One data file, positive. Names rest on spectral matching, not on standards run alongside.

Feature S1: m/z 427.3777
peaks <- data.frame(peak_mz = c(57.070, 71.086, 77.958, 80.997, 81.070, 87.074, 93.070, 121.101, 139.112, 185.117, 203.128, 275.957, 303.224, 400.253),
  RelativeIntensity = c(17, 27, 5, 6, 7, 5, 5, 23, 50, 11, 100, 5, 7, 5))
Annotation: Ion C26H51O4+, likely [M+H]+ of C26H50O4; structure open. Class: Fatty Acyls. Confidence 0.98. RT 887 s.
Possible structures for C26H50O4 [M+H]+ (probability): bis (2ethylhexyl) sebacate, CCCCC(CC)COC(=O)CCCCCCCCC(=O)OCC(CC)CCCC: 0.30; Dioctyl sebacate, CCCCCCCCOC(=O)CCCCCCCCC(=O)OCCCCCCCC: 0.15; bis(6-methylheptyl) decanedioate, CC(C)CCCCCOC(=O)CCCCCCCCC(=O)OCCCCCC(C)C: 0.05; bis(2,2,4-trimethylpentyl) decanedioate, CC(C)CC(C)(C)COC(=O)CCCCCCCCC(=O)OCC(C)(C)CC(C)C: 0.03; none of these: 0.47
Peak assignments: 57.070 C4H9+; 71.086 C5H11+; 80.997 C4HO2+; 81.070 C6H9+; 93.070 C7H9+; 121.101 C9H13+; 139.112 C9H15O+; 185.117 C10H17O3+; 203.128 C10H19O4+

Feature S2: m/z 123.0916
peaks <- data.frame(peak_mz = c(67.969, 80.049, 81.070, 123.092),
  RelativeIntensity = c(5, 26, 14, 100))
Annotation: Ion C7H11N2+, likely [M+H]+ of C7H10N2; structure open. Confidence 0.92. RT 887 s.
Possible structures for C7H10N2 [M+H]+ (probability): N-methyl-N-(3-pyridylmethyl)amine, CNCc1cccnc1: 0.14; none of these: 0.86
Peak assignments: 80.049 C5H6N+; 81.070 C6H9+; 123.092 precursor

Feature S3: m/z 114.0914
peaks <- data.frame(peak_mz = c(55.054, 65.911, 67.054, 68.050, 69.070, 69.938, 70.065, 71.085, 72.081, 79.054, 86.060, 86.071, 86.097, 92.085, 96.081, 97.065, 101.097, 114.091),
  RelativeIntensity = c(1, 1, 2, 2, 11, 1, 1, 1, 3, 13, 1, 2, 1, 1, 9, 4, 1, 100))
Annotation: The ion is C6H12NO+. Confidence 1.00. RT 887 s.
Peak assignments: 55.054 C4H7+; 67.054 C5H7+; 68.050 C4H6N+; 69.070 C5H9+; 70.065 C4H8N+; 71.085 C5H11+; 72.081 C4H10N+; 79.054 C6H7+; 86.060 C4H8NO+; 86.097 C5H12N+; 96.081 C6H10N+; 97.065 C6H9O+; 114.091 precursor

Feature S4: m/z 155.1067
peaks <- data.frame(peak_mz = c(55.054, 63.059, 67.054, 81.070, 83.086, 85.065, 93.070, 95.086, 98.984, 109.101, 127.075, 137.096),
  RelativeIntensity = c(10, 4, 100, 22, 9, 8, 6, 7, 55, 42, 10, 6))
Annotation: Ion C9H15O2+, likely [M+H]+ of C9H14O2; structure open. Confidence 0.95. RT 888 s.
Peak assignments: 55.054 C4H7+; 67.054 C5H7+; 81.070 C6H9+; 83.086 C6H11+; 85.065 C5H9O+; 93.070 C7H9+; 95.086 C7H11+; 109.101 C8H13+; 127.075 C7H11O2+; 137.096 C9H13O+

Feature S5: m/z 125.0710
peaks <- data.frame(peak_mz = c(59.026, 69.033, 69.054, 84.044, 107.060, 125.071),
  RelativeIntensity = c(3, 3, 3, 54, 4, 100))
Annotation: The ion is C6H9N2O+. Confidence 0.99. RT 890 s.
Peak assignments: 69.033 C4H5O+; 84.044 C4H6NO+; 107.060 C6H7N2+; 125.071 precursor

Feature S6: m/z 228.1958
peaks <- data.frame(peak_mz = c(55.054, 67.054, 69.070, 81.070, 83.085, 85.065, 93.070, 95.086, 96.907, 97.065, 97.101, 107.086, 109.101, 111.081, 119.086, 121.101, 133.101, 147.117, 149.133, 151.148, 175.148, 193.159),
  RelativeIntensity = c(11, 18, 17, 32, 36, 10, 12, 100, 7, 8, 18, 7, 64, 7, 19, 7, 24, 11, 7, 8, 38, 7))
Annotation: The ion is C13H26NO2+. Class: Fatty Acyls. Confidence 1.00. RT 891 s.
Peak assignments: 55.054 C4H7+; 67.054 C5H7+; 69.070 C5H9+; 81.070 C6H9+; 83.085 C6H11+; 85.065 C5H9O+; 93.070 C7H9+; 95.086 C7H11+; 97.065 C6H9O+; 97.101 C7H13+; 107.086 C8H11+; 109.101 C8H13+; 111.081 C7H11O+; 119.086 C9H11+; 121.101 C9H13+; 133.101 C10H13+; 147.117 C11H15+; 149.133 C11H17+; 151.148 C11H19+; 175.148 C13H19+; 193.159 C13H21O+

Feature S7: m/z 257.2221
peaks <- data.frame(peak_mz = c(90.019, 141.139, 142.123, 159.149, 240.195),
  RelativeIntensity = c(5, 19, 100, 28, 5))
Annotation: Ion C14H29N2O2+, likely [M+H]+ of C14H28N2O2; structure open. Class: Fatty Acyls. Confidence 0.96. RT 892 s.
Possible structures for C14H28N2O2 [M+H]+ (probability): N-[2-(hexanoylamino)ethyl]hexanamide, CCCCCC(=O)NCCNC(=O)CCCCC: 0.25; 2-ethyl-N-[2-(2-ethylbutanoylamino)ethyl]butanamide, CCC(CC)C(=O)NCCNC(=O)C(CC)CC: 0.06; none of these: 0.69
Peak assignments: 141.139 C8H17N2+; 142.123 C8H16NO+; 159.149 C8H19N2O+; 240.195 C14H26NO2+

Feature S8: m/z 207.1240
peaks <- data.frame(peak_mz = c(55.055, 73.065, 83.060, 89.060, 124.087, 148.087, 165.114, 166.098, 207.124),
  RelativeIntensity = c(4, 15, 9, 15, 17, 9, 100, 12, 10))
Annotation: The ion is C10H15N4O+. Confidence 0.99. RT 893 s.
Peak assignments: 55.055 C4H7+; 73.065 C4H9O+; 83.060 C4H7N2+; 124.087 C6H10N3+; 148.087 C8H10N3+; 165.114 C8H13N4+; 166.098 C8H12N3O+; 207.124 precursor

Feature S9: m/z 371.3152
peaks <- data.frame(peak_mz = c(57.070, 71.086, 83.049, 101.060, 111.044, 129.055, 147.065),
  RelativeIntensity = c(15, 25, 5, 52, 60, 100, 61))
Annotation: [M+H]+ of Di(2-ethylhexyl) adipate (C22H42O4); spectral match. CCCCC(CC)COC(=O)CCCCC(=O)OCC(CC)CCCC. Belongs to Lipids and lipid-like molecules / Fatty Acyls. RT 896 s.
Peak assignments: 57.070 C4H9+ (*CCCC); 71.086 C5H11+; 83.049 C5H7O+; 101.060 C5H9O2+; 111.044 C6H7O2+; 129.055 C6H9O3+; 147.065 C6H11O4+

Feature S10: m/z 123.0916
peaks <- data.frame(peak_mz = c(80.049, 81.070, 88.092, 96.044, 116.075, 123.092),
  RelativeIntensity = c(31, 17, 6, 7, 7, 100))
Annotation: Ion C7H11N2+, likely [M+H]+ of C7H10N2; structure open. Confidence 0.90. RT 897 s.
Peak assignments: 80.049 C5H6N+; 81.070 C6H9+; 123.092 precursor

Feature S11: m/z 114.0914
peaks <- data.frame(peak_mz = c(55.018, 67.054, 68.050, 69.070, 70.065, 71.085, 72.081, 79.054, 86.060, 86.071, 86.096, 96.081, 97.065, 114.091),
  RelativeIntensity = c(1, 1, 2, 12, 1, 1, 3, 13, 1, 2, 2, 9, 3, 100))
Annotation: The ion is C6H12NO+. Confidence 1.00. RT 897 s.
Peak assignments: 55.018 C3H3O+; 67.054 C5H7+; 68.050 C4H6N+; 69.070 C5H9+; 70.065 C4H8N+; 71.085 C5H11+; 72.081 C4H10N+; 79.054 C6H7+; 86.060 C4H8NO+; 86.096 C5H12N+; 96.081 C6H10N+; 97.065 C6H9O+; 114.091 precursor

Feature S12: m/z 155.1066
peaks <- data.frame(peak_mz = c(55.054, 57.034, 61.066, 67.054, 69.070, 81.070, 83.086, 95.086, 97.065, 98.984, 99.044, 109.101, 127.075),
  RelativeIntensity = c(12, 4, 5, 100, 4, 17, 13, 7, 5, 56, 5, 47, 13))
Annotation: Ion C9H15O2+, likely [M+H]+ of C9H14O2; structure open. Confidence 0.95. RT 897 s.
Peak assignments: 55.054 C4H7+; 57.034 C3H5O+; 67.054 C5H7+; 69.070 C5H9+; 81.070 C6H9+; 83.086 C6H11+; 95.086 C7H11+; 97.065 C6H9O+; 99.044 C5H7O2+; 109.101 C8H13+; 127.075 C7H11O2+

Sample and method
Species: Komagataella phaffii
Instrument: Q Exactive HF
Study design: Untargeted HILIC LC-MS/MS metabolomics of the yeast Komagataella phaffii, acquired in positive ion mode on a Q Exactive HF. The dataset holds a single run and supports no comparison between groups.
Preparation in this study: HILIC separation on ACQUITY UPLC BEH Amide column (2.1 x 150 mm, 1.7 um), 10 mM ammonium formate with 0.125% formic acid, water/acetonitrile gradient; Q Exactive HF data-dependent MS/MS, positive mode.
This injection: method: HILIC BEH Amide, positive mode, Q Exactive HF, ddMS2
Project: Komagataella phaffii metabolites BEH Amide 10mM HCOONH4 17min
Keywords: yeast, HILIC, metabolites
